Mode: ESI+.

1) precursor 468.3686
81.070; 21.1 C6H9+ / 83.086; 12.1 C6H11+ / 93.070; 6.5 C7H9+ / 95.086; 25.5 C7H11+ / 97.101; 6.3 C7H13+ / 107.086; 14.5 C8H11+ / 109.101; 15.1 C8H13+ / 111.117; 5.7 C8H15+ / 121.101; 10.1 C9H13+ / 123.117; 12.0 C9H15+ / 125.059; 11.3 C7H9O2+ / 129.055; 12.7 C6H9O3+ / 133.101; 14.7 C10H13+ / 135.117; 11.6 C10H15+ / 145.101; 14.1 C11H13+ / 147.116; 15.4 C11H15+ / 149.132; 5.3 C11H17+ / 157.086; 68.4 C8H13O3+ / 159.117; 12.3 C12H15+ / 161.133; 11.4 C12H17+ / 173.132; 11.1 C13H17+ / 187.148; 12.1 C14H19+ / 201.163; 12.5 C15H21+ / 233.154; 5.3 C15H21O2+ / 261.184; 10.9 / 299.273; 29.7 / 313.288; 26.6 / 341.284; 18.7 C24H37O+ / 355.299; 17.4 C25H39O+ / 383.294; 39.6 C26H39O2+ loss of CH11NO3 / 387.326; 100.0 C26H43O2+ loss of CH7NO3 / 397.311; 28.6 C27H41O2+ loss of H9NO3 / 401.306; 15.5 C26H41O3+ loss of CH9NO2 / 405.335; 33.5 C26H45O3+ loss of CH5NO2 / 415.320; 76.1 C27H43O3+ loss of 2 H2O + NH3 / 433.332; 49.6 C27H45O4+ loss of H2O + NH3
What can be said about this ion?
Likely formula C27H46O5 ([M+NH4]+, ion C27H50NO5+). (p = 0.99). RT 675 s.

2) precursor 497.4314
83.086; 9.3 C6H11+ / 89.060; 2.0 / 95.085; 6.3 C7H11+ / 100.112; 100.0 C6H14N+ / 109.101; 5.2 C8H13+ / 111.044; 2.7 / 117.139; 2.5 / 182.154; 15.4 C11H20NO+ / 209.165; 6.9 C12H21N2O+ / 210.149; 50.5 C12H20NO2+ / 227.175; 20.3 C12H23N2O2+ / 228.160; 32.1 C12H22NO3+ / 239.237; 5.0 C16H31O+ / 242.175; 5.1 C13H24NO3+ / 254.248; 13.0 C16H32NO+ / 256.264; 4.8 C16H34NO+ / 259.201; 27.4 C13H27N2O3+ / 338.341; 89.2 C22H44NO+ / 355.369; 17.9 C22H47N2O+ / 465.405; 43.8 C28H53N2O3+ loss of CH4O / 497.431; 46.0 C29H57N2O4+ precursor
Annotation?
Likely formula C29H56N2O4 ([M+H]+, ion C29H57N2O4+). Class: Fatty Acyls. (p = 0.98). RT 675 s.

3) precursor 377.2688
79.054; 2.7 / 81.070; 11.4 C6H9+ / 83.049; 2.6 / 83.086; 2.9 / 85.065; 15.8 C5H9O+ / 93.070; 14.5 C7H9+ / 95.085; 9.8 C7H11+ / 97.065; 10.7 C6H9O+ / 105.070; 2.1 / 107.085; 14.1 C8H11+ / 109.101; 4.1 C8H13+ / 111.080; 2.8 / 119.085; 3.6 / 121.101; 8.8 C9H13+ / 124.839; 2.0 / 133.101; 2.2 / 135.080; 2.8 / 135.117; 39.0 C10H15+ / 145.101; 8.8 C11H13+ / 147.117; 2.2 / 153.128; 28.4 C10H17O+ / 163.112; 13.3 C11H15O+ / 165.127; 3.0 / 173.131; 2.3 / 177.128; 8.7 C12H17O+ / 183.117; 2.4 / 191.107; 59.2 C12H15O2+ / 193.123; 2.8 / 203.143; 15.6 C14H19O+ / 231.159; 35.6 C12H23O4+ / 261.185; 100.0 C17H25O2+ / 280.091; 2.3 / 297.239; 4.3 / 317.248; 14.1 C21H33O2+ loss of C2H4O2 / 345.243; 69.2 C22H33O3+ loss of CH4O / 377.268; 23.9 C23H37O4+ precursor
Best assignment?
The ion is C23H37O4+. (p = 0.99). RT 676 s.

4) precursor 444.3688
79.054; 4.6 C6H7+ / 81.070; 34.3 C6H9+ / 83.086; 10.5 C6H11+ / 93.070; 9.7 C7H9+ / 95.086; 39.6 C7H11+ / 97.065; 3.7 / 97.101; 10.5 C7H13+ / 105.070; 4.3 C8H9+ / 107.085; 10.0 C8H11+ / 109.101; 25.4 C8H13+ / 119.085; 5.8 C9H11+ / 121.101; 19.7 C9H13+ / 123.117; 22.7 C9H15+ / 131.086; 4.7 C10H11+ / 133.101; 5.8 C10H13+ / 135.117; 10.7 C10H15+ / 137.132; 11.3 C10H17+ / 145.101; 4.6 C11H13+ / 147.117; 9.6 C11H15+ / 149.133; 11.2 C11H17+ / 161.132; 10.0 C12H17+ / 163.148; 5.2 C12H19+ / 175.149; 4.7 C13H19+ / 189.163; 5.9 C14H21+ / 217.144; 3.7 / 299.273; 14.0 C22H35+ / 317.283; 12.4 C22H37O+ / 327.268; 14.4 C23H35O+ / 335.295; 13.9 C22H39O2+ / 345.279; 57.2 C23H37O2+ loss of C2H13NO3 / 349.310; 27.9 C23H41O2+ loss of C2H9NO3 / 359.297; 9.6 / 363.289; 100.0 C23H39O3+ loss of C2H11NO2 / 377.305; 17.7 C24H41O3+ loss of CH9NO2 / 381.300; 10.5 C23H41O4+ loss of C2H9NO / 395.316; 25.1 C24H43O4+ loss of CH7NO
What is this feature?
The ion is C25H50NO5+. Class: Fatty Acyls. (p = 1.00). RT 680 s.

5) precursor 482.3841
81.070; 5.4 C6H9+ / 83.086; 4.3 C6H11+ / 95.086; 9.2 C7H11+ / 107.049; 4.5 C7H7O+ / 107.085; 3.6 / 109.101; 5.7 C8H13+ / 131.086; 3.1 / 133.101; 4.0 C10H13+ / 135.117; 3.6 / 137.133; 3.4 / 147.080; 3.1 / 161.133; 3.3 / 171.080; 4.4 C12H11O+ / 171.117; 3.7 / 183.101; 5.6 C10H15O3+ / 185.133; 3.4 / 189.091; 6.5 C12H13O2+ / 203.106; 7.2 C13H15O2+ / 217.122; 3.7 / 273.257; 7.4 C20H33+ / 285.184; 4.1 / 297.257; 3.6 / 313.288; 3.2 / 315.267; 5.9 / 337.289; 3.3 / 351.304; 3.1 / 355.299; 4.8 C25H39O+ / 369.316; 3.7 / 379.301; 8.7 / 387.324; 4.4 / 389.305; 40.1 C25H41O3+ loss of C3H11NO2 / 397.310; 42.0 C27H41O2+ loss of CH11NO3 / 411.326; 18.7 C28H43O2+ loss of H9NO3 / 415.321; 4.1 C27H43O3+ loss of CH9NO2 / 429.336; 100.0 C28H45O3+ loss of 2 H2O + NH3 / 447.347; 39.4 C28H47O4+ loss of H2O + NH3
Best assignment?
Likely formula C28H48O5 ([M+NH4]+, ion C28H52NO5+). (p = 0.98). RT 681 s.

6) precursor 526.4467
81.070; 6.9 C6H9+ / 83.086; 7.3 C6H11+ / 90.055; 100.0 C3H8NO2+ / 93.070; 2.3 / 95.086; 3.4 / 97.101; 6.5 C7H13+ / 109.101; 8.2 C8H13+ / 111.117; 2.2 / 121.101; 9.1 C9H13+ / 135.117; 6.6 C10H15+ / 149.132; 7.0 C11H17+ / 205.195; 6.7 C15H25+ / 223.206; 6.1 C15H27O+ / 252.232; 7.3 C16H30NO+ / 312.253; 40.5 C18H34NO3+ / 330.263; 19.2 C18H36NO4+
Annotation?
The ion is C31H60NO5+. Class: Carboxylic acids and derivatives. (p = 1.00). RT 684 s.

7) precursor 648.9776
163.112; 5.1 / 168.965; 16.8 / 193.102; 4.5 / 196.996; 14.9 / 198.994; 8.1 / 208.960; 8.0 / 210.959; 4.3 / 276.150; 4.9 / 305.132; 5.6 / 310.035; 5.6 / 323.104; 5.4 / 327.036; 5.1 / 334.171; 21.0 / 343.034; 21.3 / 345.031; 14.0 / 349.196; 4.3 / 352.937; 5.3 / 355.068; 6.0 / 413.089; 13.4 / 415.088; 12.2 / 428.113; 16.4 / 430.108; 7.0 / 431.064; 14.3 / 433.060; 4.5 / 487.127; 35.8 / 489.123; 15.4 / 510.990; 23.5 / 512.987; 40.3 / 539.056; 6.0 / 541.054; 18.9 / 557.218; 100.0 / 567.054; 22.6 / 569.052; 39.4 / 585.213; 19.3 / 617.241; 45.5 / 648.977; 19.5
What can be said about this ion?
Unassigned. RT 685 s.

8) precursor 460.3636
81.070; 6.3 C6H9+ / 83.049; 15.1 C5H7O+ / 95.086; 6.6 C7H11+ / 97.065; 14.1 C6H9O+ / 97.101; 3.9 / 101.060; 28.2 C5H9O2+ / 107.085; 4.7 C8H11+ / 109.101; 6.4 C8H13+ / 111.044; 100.0 C6H7O2+ / 111.117; 3.3 / 115.075; 53.4 C6H11O2+ / 121.101; 4.3 C9H13+ / 129.055; 76.2 C6H9O3+ / 129.091; 3.4 / 135.117; 6.4 C10H15+ / 143.070; 54.8 C7H11O3+ / 147.065; 6.3 C6H11O4+ / 149.133; 3.9 / 161.081; 66.7 C7H13O4+ / 195.138; 20.1 C12H19O2+ / 224.835; 3.7 / 233.226; 4.2 C17H29+ / 251.236; 4.7 C17H31O+ / 270.843; 3.4 / 319.263; 4.3 / 331.188; 7.2 / 361.311; 12.2 C24H41O2+ loss of CH9NO4 / 387.254; 7.0 / 393.336; 5.6
Best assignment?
Likely formula C25H46O6 ([M+NH4]+, ion C25H50NO6+). Class: Fatty Acyls. (p = 1.00). RT 692 s.

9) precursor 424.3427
81.070; 4.0 C6H9+ / 83.086; 2.9 / 93.070; 2.8 / 95.086; 11.4 C7H11+ / 97.101; 2.8 / 99.044; 15.4 C5H7O2+ / 107.085; 3.7 / 109.101; 11.1 C8H13+ / 121.101; 9.0 C9H13+ / 123.117; 2.6 / 135.117; 2.2 / 137.133; 2.6 / 147.117; 3.0 / 149.097; 2.2 / 149.133; 2.5 / 153.092; 3.0 / 163.148; 2.9 / 177.164; 3.0 / 179.180; 3.4 / 181.122; 8.7 C11H17O2+ / 203.142; 2.9 / 205.196; 3.4 / 207.138; 11.1 C13H19O2+ / 217.160; 3.2 / 221.154; 19.7 C14H21O2+ / 233.228; 3.2 / 235.169; 16.4 C15H23O2+ / 263.202; 3.2 / 311.273; 4.8 C23H35+ / 329.283; 11.8 C23H37O+ loss of C2H9NO3 / 347.295; 100.0 C23H39O2+ loss of C2H7NO2 / 357.279; 46.5 C24H37O2+ loss of CH9NO2 / 361.309; 2.7 / 371.293; 9.8 C25H39O2+ loss of 2 H2O + NH3 / 375.290; 36.1 C24H39O3+ loss of CH7NO / 393.301; 19.0 C24H41O4+ loss of CH5N
Identity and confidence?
The ion is C25H46NO4+. (p = 1.00). RT 693 s.

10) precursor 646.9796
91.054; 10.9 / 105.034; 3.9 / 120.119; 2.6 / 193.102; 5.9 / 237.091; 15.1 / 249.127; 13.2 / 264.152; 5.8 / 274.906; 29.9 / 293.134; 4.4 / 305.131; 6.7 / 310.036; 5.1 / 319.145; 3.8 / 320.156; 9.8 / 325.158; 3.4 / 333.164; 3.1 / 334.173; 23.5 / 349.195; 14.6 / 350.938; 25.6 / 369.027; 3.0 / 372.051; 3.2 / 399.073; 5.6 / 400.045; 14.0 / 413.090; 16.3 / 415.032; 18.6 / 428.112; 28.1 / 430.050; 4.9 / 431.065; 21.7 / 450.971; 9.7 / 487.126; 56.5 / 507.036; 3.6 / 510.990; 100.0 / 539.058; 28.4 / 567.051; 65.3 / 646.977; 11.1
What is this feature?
No confident match or formula. RT 694 s.

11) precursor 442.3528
84.044; 49.0 C4H6NO+ / 95.085; 3.5 / 98.060; 23.4 C5H8NO+ / 109.101; 2.0 / 116.071; 55.5 C5H10NO2+ / 144.066; 100.0 C6H10NO3+ / 158.081; 28.4 C7H12NO3+ / 159.065; 7.2 C7H11O4+ / 176.092; 64.7 C7H14NO4+ / 410.326; 2.4 / 442.353; 2.5 C25H48NO5+ precursor
Annotation?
Likely formula C25H47NO5 ([M+H]+, ion C25H48NO5+). Class: Carboxylic acids and derivatives. (p = 1.00). RT 700 s.
Ranked candidates for C25H47NO5 [M+H]+: dimethyl (2S)-2-(octadecanoylamino)pentanedioate, CCCCCCCCCCCCCCCCCC(=O)NC(CCC(=O)OC)C(=O)OC: 0.46 | none of these: 0.54

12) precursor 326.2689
81.070; 20.0 C6H9+ / 84.045; 5.1 C4H6NO+ / 95.086; 12.8 C7H11+ / 97.101; 3.6 / 116.972; 4.7 / 120.040; 3.1 / 123.117; 4.8 C9H15+ / 132.098; 3.5 / 140.143; 68.0 C9H18N+ / 152.108; 3.8 / 162.128; 3.1 / 168.175; 7.0 C11H22N+ / 176.031; 2.9 / 180.138; 7.9 C11H18NO+ / 184.133; 4.2 C10H18NO2+ / 198.149; 3.5 / 200.146; 3.3 / 212.164; 100.0 C12H22NO2+ / 233.900; 28.9 / 238.879; 12.6 / 239.168; 3.4 / 240.196; 3.3 / 243.884; 12.9 / 261.895; 59.5 / 285.298; 20.9 / 308.259; 7.3 C19H34NO2+ loss of H2O / 326.269; 66.2 C19H36NO3+ precursor
Best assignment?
The ion is C19H36NO3+. (p = 0.97). RT 700 s.

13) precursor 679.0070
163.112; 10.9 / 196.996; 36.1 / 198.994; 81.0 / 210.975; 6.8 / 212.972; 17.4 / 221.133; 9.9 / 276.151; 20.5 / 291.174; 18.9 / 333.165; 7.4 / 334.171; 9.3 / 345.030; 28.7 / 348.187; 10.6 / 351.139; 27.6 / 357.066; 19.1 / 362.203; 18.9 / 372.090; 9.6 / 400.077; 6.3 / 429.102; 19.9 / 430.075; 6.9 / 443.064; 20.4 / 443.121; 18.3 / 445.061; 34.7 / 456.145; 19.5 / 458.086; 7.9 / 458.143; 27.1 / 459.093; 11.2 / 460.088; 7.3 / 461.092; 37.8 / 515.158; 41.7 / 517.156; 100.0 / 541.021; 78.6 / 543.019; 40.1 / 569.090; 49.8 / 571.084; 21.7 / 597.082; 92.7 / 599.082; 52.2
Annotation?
No annotation. RT 704 s.

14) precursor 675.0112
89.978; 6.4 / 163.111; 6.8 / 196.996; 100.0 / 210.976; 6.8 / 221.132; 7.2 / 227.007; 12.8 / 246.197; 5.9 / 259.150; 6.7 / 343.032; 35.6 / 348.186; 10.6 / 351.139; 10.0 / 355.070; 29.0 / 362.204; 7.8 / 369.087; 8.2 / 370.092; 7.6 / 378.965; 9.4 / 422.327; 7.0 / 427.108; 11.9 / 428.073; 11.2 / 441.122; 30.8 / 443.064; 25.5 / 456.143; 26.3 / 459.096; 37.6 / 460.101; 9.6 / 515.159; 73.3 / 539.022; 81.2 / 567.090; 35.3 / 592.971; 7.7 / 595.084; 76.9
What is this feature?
Unknown. RT 704 s.

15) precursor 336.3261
79.054; 12.1 C6H7+ / 81.070; 85.1 C6H9+ / 83.086; 52.4 C6H11+ / 85.101; 9.7 C6H13+ / 89.060; 6.5 / 91.054; 11.0 C7H7+ / 93.070; 20.9 C7H9+ / 95.086; 100.0 C7H11+ / 97.065; 10.8 C6H9O+ / 97.101; 47.1 C7H13+ / 100.076; 14.6 C5H10NO+ / 105.070; 13.0 C8H9+ / 107.085; 21.0 C8H11+ / 109.101; 66.6 C8H13+ / 111.080; 11.0 C7H11O+ / 111.117; 17.6 C8H15+ / 114.091; 13.9 C6H12NO+ / 119.085; 19.0 C9H11+ / 121.101; 36.1 C9H13+ / 123.117; 34.3 C9H15+ / 125.096; 7.7 C8H13O+ / 128.107; 10.2 C7H14NO+ / 133.101; 23.5 C10H13+ / 135.117; 29.6 C10H15+ / 137.133; 13.3 C10H17+ / 147.117; 19.6 C11H15+ / 149.132; 17.0 C11H17+ / 151.148; 7.3 C11H19+ / 161.132; 18.4 C12H17+ / 163.148; 7.6 C12H19+ / 175.148; 12.5 C13H19+ / 189.164; 7.2 / 219.211; 6.7 C16H27+ / 301.289; 41.9 C22H37+ loss of H2O + NH3 / 319.299; 69.9 C22H39O+ loss of NH3 / 336.326; 26.6 C22H42NO+ precursor
Which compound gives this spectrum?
The ion is C22H42NO+. (p = 0.99). RT 705 s.

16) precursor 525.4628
83.086; 7.3 C6H11+ / 95.086; 3.4 / 100.112; 100.0 C6H14N+ / 111.044; 5.0 C6H7O2+ / 117.138; 3.2 / 128.070; 5.1 C6H10NO2+ / 182.154; 12.1 C11H20NO+ / 209.165; 8.3 C12H21N2O+ / 210.149; 48.7 C12H20NO2+ / 227.176; 13.6 C12H23N2O2+ / 228.159; 23.6 C12H22NO3+ / 242.175; 3.7 / 259.201; 23.1 C13H27N2O3+ / 284.296; 3.9 / 366.373; 64.7 C24H48NO+ / 383.400; 13.9 C24H51N2O+ / 493.436; 37.5 C30H57N2O3+ loss of CH4O / 525.463; 36.6 C31H61N2O4+ precursor
What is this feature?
Likely formula C31H60N2O4 ([M+H]+, ion C31H61N2O4+). Class: Fatty Acyls. (p = 0.97). RT 705 s.

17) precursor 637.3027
459.215; 4.5 / 472.225; 2.2 / 485.235; 7.1 / 503.244; 5.6 / 517.255; 5.2 / 535.273; 11.7 C35H37NO4+• / 545.254; 100.0 C34H33N4O3+ loss of C3H8O3 / 563.264; 5.8 C34H35N4O4+ loss of C3H6O2 / 573.251; 20.9 / 605.275; 49.0 C36H37N4O5+ loss of CH4O / 637.302; 48.3 C37H41N4O6+ precursor
Best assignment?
Likely formula C37H40N4O6 ([M+H]+, ion C37H41N4O6+). Class: Tetrapyrroles and derivatives. (p = 0.99). RT 707 s.
Ranked candidates for C37H40N4O6 [M+H]+: C=Cc1c(C)c2cc3nc(c(CC(=O)OC)c4nc(cc5[nH]c(cc1[nH]2)c(C)c5CC)C(C)=C4C(=O)OC)C(=CCC(=O)OC)C3C: 0.26 | C=Cc1c(C)c2cc3nc(c(CCC(=O)OC)c4nc(cc5[nH]c(cc1[nH]2)c(C)c5CC)C(C)=C4C(=O)OC)C(CCC(=O)O)=C3C: 0.03 | none of these: 0.71

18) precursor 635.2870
456.231; 3.4 / 457.201; 4.6 / 470.210; 5.3 / 483.217; 6.6 / 501.226; 7.0 C31H33O6+ / 515.244; 4.2 / 533.255; 6.9 C33H33N4O3+ / 543.239; 100.0 C34H31N4O3+ loss of C3H8O3 / 571.234; 19.6 C35H31N4O4+ loss of C2H8O2 / 603.260; 52.1 C36H35N4O5+ loss of CH4O / 635.287; 35.1 C37H39N4O6+ precursor
Best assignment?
Likely formula C37H38N4O6 ([M+H]+, ion C37H39N4O6+). Class: Tetrapyrroles and derivatives. (p = 0.98). RT 708 s.
Ranked candidates for C37H38N4O6 [M+H]+: C=Cc1c(C)c2cc3[nH]c(cc4nc(c(CC(=O)OC)c5nc(cc1[nH]2)C(C)=C5C(=O)OC)C(CCC(=O)OC)=C4C)c(C)c3C=C: 0.27 | none of these: 0.73

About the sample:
Source given for the study: environmental samples
MS platform: Q Exactive
Preparation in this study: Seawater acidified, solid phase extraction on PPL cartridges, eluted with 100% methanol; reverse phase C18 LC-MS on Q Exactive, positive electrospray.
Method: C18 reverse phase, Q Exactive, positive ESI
Extract: solid phase extraction (PPL), methanol
Material: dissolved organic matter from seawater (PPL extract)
Project: Lab ETNP 2017 and 2018
